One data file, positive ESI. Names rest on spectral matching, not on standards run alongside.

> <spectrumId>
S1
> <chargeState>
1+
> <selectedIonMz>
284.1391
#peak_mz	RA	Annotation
130.0650	10000	C9H8N+ indolylmethyl (quinolinium)
284.1389	2725	C16H18N3O2+ (precursor)
170.0599	1405	C11H8NO+
132.0806	848	C9H10N+ (piece *Cc1c[nH]c2ccccc12)
131.0683	483
153.0657	244	C7H9N2O2+ (piece *C1NC(=O)C2CCCN2C1=O)
115.0865	233	C5H11N2O+
125.0708	201	C6H9N2O+
159.0916	192	C10H11N2+ tryptophan immonium
239.1177	152	C15H15N2O+ (loss of CH3NO)
155.0814	135	C7H11N2O2+ (piece *C1NC(=O)C2CCCN2C1=O)
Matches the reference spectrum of cyclo(L-Trp-L-Pro). Formula C16H17N3O2, ion [M+H]+, structure O=C1NC(Cc2c[nH]c3ccccc23)C(=O)N2CCCC12. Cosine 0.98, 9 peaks. It comes off at 181 s.

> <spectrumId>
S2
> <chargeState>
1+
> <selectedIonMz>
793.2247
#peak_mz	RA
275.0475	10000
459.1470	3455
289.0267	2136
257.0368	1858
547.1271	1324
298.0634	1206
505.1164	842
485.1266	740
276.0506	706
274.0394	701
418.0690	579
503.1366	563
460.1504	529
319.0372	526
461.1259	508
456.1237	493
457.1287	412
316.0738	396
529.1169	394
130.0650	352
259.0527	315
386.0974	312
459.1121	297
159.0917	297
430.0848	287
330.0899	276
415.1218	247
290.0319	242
No annotation. It comes off at 176 s.

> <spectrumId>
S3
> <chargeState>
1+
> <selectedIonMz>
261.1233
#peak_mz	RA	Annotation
188.0704	10000	C11H10NO2+ (loss of C3H7NO)
159.0916	6060	C10H11N2+
215.1178	5737	C13H15N2O+ (loss of CH2O2)
205.0970	2986	C11H13N2O2+ (loss of C3H4O)
130.0650	1670	C9H8N+
187.0864	929	C11H11N2O+ (loss of C3H6O2)
146.0599	605	C9H8NO+
189.0737	525
243.1124	440	C14H15N2O2+ (loss of H2O)
216.1212	384
198.0911	371
170.0599	338
160.0948	278
261.1226	269	C14H17N2O3+ (precursor)
132.0805	261
225.1021	217
197.1074	196
206.1004	166
169.0858	164
160.0756	139
244.0966	137
220.0344	122
170.0961	105
118.0648	100
144.0806	100
Ion C14H17N2O3+, likely [M+H]+ of C14H16N2O3; structure open. Class: Carboxylic acids and derivatives. It comes off at 204 s.
Possible structures for C14H16N2O3 [M+H]+ (probability): 3-(1H-indol-3-yl)-2-(propanoylamino)propanoic acid, CCC(=O)NC(Cc1c[nH]c2ccccc12)C(=O)O (in silico) (12%) | none of these (88%)

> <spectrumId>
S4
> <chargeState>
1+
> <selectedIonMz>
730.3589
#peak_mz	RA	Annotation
244.1653	10000	C11H22N3O3+
730.3587	6240	C35H52N7O8S+ (precursor)
226.1548	2812	C11H20N3O2+
217.1334	2314	C13H17N2O+
340.1322	1935
129.1021	1841	C6H13N2O+
488.2863	1697
147.1126	963	C6H15N2O2+
459.2056	579
245.1691	554
245.1282	510	C14H17N2O2+
391.2336	404
487.2003	363
130.0862	295
489.2895	289
209.1283	263
101.1073	193
341.1353	182
227.1584	175
218.1370	171
227.1392	152
312.1376	146
257.0949	115
615.3488	104
116.0706	103
Ion C35H52N7O8S+, likely [M+H]+ of C35H51N7O8S; structure open. It comes off at 183 s.
Possible structures for C35H51N7O8S [M+H]+ (probability): CSCCC(NC(=O)C1CCC(=O)N1)C(=O)N1CCCC1C(=O)NC(Cc1ccccc1)C(=O)N1CCCC1C(=O)NC(CCCCN)C(=O)O (in silico) (23%) | none of these (77%)

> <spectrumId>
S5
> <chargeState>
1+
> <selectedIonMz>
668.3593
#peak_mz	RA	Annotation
229.1546	10000	C11H21N2O3+
212.1028	5713	C9H14N3O3+
440.2499	2554
230.1581	550
184.1080	493	C8H14N3O2+
343.1974	386
195.0763	361
423.2231	311
167.0815	293
201.1231	276
213.1066	265
326.1711	263
441.2539	258
377.2180	257
292.1294	226
264.1335	190
309.1580	170
183.1491	160
229.1184	146
422.2401	134
395.1932	124
538.2501	105
263.1390	104
Ion C30H50N7O10+, likely [M+H]+ of C30H49N7O10; structure open. Class: Peptidomimetics. It comes off at 176 s.

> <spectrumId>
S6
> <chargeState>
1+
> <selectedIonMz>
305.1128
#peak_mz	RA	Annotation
188.0704	10000	C11H10NO2+ (piece *C(Cc1c[nH]c2ccccc12)C(=O)O)
259.1075	5493	C14H15N2O3+ (loss of CH2O2)
159.0916	4226	C10H11N2+ tryptophan immonium
130.0650	2927	C9H8N+ indolylmethyl (quinolinium)
241.0969	2290	C14H13N2O2+ (loss of CH2O2 + H2O)
287.1024	1154	C15H15N2O4+ (loss of H2O)
146.0599	1099	C9H8NO+
205.0970	962	C11H13N2O2+ (piece *NC(Cc1c[nH]c2ccccc12)C(=O)O)
236.0365	871
189.0737	757
269.0916	718	C15H13N2O3+ (loss of 2 H2O)
101.0232	704	C4H5O3+ (piece *C(=O)CCC(=O)O)
187.0864	638	C11H11N2O+
170.0599	590	C11H8NO+
260.1109	565
174.0659	405
146.0269	294
305.1135	240	C15H17N2O5+ (precursor)
242.0995	224
132.0806	222	C9H10N+ (piece *Cc1c[nH]c2ccccc12)
160.0948	209
264.0315	195
144.0808	169	C10H10N+
131.0685	124
288.1049	116
206.1002	115
118.0650	113
223.0870	107	C14H11N2O+ (loss of CH6O4)
Putatively 2-(3-carboxypropanoylamino)-3-indol-3-ylpropanoic acid (C15H16N2O5, [M+H]+): O=C(O)CCC(=O)NC(Cc1c[nH]c2ccccc12)C(=O)O. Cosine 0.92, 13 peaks. It comes off at 179 s.

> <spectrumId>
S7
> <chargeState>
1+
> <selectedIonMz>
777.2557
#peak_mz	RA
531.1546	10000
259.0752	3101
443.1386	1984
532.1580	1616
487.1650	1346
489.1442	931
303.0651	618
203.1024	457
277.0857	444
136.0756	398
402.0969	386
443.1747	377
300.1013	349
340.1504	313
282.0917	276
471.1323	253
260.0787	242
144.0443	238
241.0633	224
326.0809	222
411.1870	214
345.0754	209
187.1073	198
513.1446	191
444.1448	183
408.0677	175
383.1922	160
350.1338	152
Unknown. It comes off at 177 s.

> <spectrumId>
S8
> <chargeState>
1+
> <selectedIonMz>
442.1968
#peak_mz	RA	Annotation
120.0806	10000	C8H10N+
166.0861	4539	C9H12NO2+
424.1862	1938	C23H26N3O5+ (loss of H2O)
231.1126	1478	C13H15N2O2+
277.1180	1307	C14H17N2O4+
313.1543	1091	C18H21N2O3+
186.0911	928	C12H12NO+
232.0966	916	C13H14NO3+
121.0840	509
259.1075	341
425.1920	305
406.1759	270
167.0895	253
378.1809	158
103.0541	157
278.1212	141
278.1021	140
314.1577	136
232.1143	124
267.1490	124
Ion C23H28N3O6+, likely [M+H]+ of C23H27N3O6; structure open. Class: Carboxylic acids and derivatives. It comes off at 202 s.
Possible structures for C23H27N3O6 [M+H]+ (probability): NC(CCC(=O)NC(Cc1ccccc1)C(=O)NC(Cc1ccccc1)C(=O)O)C(=O)O (in silico) (9%) | NC(CCC(=O)NC(Cc1ccccc1)C(=O)O)C(=O)NC(Cc1ccccc1)C(=O)O (in silico) (8%) | Glu-Phe-Phe, NC(CCC(=O)O)C(=O)NC(Cc1ccccc1)C(=O)NC(Cc1ccccc1)C(=O)O (4%) | none of these (79%)

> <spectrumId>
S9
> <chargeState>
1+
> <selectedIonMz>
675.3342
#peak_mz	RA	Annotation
263.1389	10000	C14H19N2O3+
413.2029	5024	C18H29N4O7+
675.3348	4358	C32H47N6O10+ (precursor)
300.1188	4216	C12H18N3O6+
350.1710	2100	C17H24N3O5+
562.2506	1809	C26H36N5O9+
213.0868	1692	C9H13N2O4+
326.1710	1628	C15H24N3O5+
385.2081	1586
183.1492	1564	C10H19N2O+
211.1440	1495	C11H19N2O2+
395.1924	1290
282.1086	1078	C12H16N3O5+
657.3248	1049	C32H45N6O9+ (loss of H2O)
185.0920	1025	C8H13N2O3+
264.1422	920
544.2401	737	C26H34N5O8+
244.1289	629	C10H18N3O4+
308.1602	526	C15H22N3O4+
157.0970	504	C7H13N2O2+
332.1598	486	C17H22N3O4+
301.1216	443
414.2058	415
203.0660	395
367.1968	378
166.0860	365
129.1021	361
510.2555	340
Ion C32H47N6O10+, likely [M+H]+ of C32H46N6O10; structure open. It comes off at 188 s.

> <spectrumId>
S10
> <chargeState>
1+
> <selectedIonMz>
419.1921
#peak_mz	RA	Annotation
197.0918	10000	C9H13N2O3+
120.0807	7231	C8H10N+
166.0862	6621	C9H12NO2+
223.1075	2910	C11H15N2O3+
254.1132	2069	C11H16N3O4+
177.1020	1582	C10H13N2O+
401.1826	804	C20H25N4O5+ (loss of H2O)
127.0865	746	C6H11N2O+
198.0952	416
167.0897	340
361.1232	298
360.1191	290
149.0234	270
155.0813	269
371.1601	257
174.0549	257
130.0647	247
236.1029	237
205.0970	229
134.0269	214
353.1483	202
255.1173	196
116.0705	179
263.1389	179
121.0842	176
377.1466	169
128.0702	166
257.1035	164
Ion C20H27N4O6+, likely [M+H]+ of C20H26N4O6; structure open. It comes off at 179 s.

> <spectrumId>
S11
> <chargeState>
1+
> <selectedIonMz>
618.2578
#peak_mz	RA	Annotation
217.1334	10000	C13H17N2O+
245.1282	3079	C14H17N2O2+
259.0744	1819
356.1273	1311	C15H22N3O5S+
475.2012	887	C23H31N4O5S+
360.1914	811
328.1320	696
218.1367	673
195.0761	624	C9H11N2O3+
116.0704	468	C5H10NO2+
167.0814	408	C8H11N2O2+
245.0951	287
263.1387	259
129.1021	244
503.1958	240
411.2025	235
229.1548	230
246.1315	217
476.2048	206
213.1232	205
581.3788	163
201.1230	153
159.0917	145
120.0806	135
235.1191	131
269.0898	128
201.1018	121
110.0710	108
Ion C29H40N5O8S+, likely [M+H]+ of C29H39N5O8S; structure open. Class: Polypeptides. It comes off at 178 s.
Possible structures for C29H39N5O8S [M+H]+ (probability): CS(=O)CCC(NC(=O)C1CCC(=O)N1)C(=O)N1CCCC1C(=O)NC(Cc1ccccc1)C(=O)N1CCCC1C(=O)O (in silico) (14%) | none of these (86%)

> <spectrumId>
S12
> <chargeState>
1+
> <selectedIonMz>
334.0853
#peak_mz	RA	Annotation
189.0325	10000
171.0220	3936
306.0902	3286	C14H16N3O3S+ (loss of CO)
217.0275	2593	C7H9N2O4S+
146.0598	1094	C9H8NO+
143.0272	961	C5H7N2OS+
130.0650	850	C9H8N+
199.0168	767	C7H7N2O3S+
334.0851	684	C15H16N3O4S+ (precursor)
114.0007	614	C4H4NOS+
161.0377	544
231.0584	527	C12H11N2OS+
118.0649	487	C8H8N+
190.0366	318
307.0934	316
145.0758	255
259.0533	240
203.0811	234
288.0796	214
203.0634	192
116.0163	191
162.0368	186
160.0214	172
216.0475	145
172.0257	141
218.0312	110
Ion C15H16N3O4S+, likely [M+H]+ of C15H15N3O4S; structure open. It comes off at 187 s.
Possible structures for C15H15N3O4S [M+H]+ (probability): O=C(O)CNC(=O)C1CSC(c2c[nH]c3ccccc23)C(=O)N1 (in silico) (15%) | O=CN1C(C(=O)NCC(=O)O)CSC1c1c[nH]c2ccccc12 (in silico) (3%) | none of these (82%)

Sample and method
Species: Streptomyces sp.
Acquired on: Q Exactive
Material: culture extract
Extract: methanol
Time: 14 days
Method: C18 reversed phase, positive mode DDA, Q Exactive
Medium: ISP-2 agar
Data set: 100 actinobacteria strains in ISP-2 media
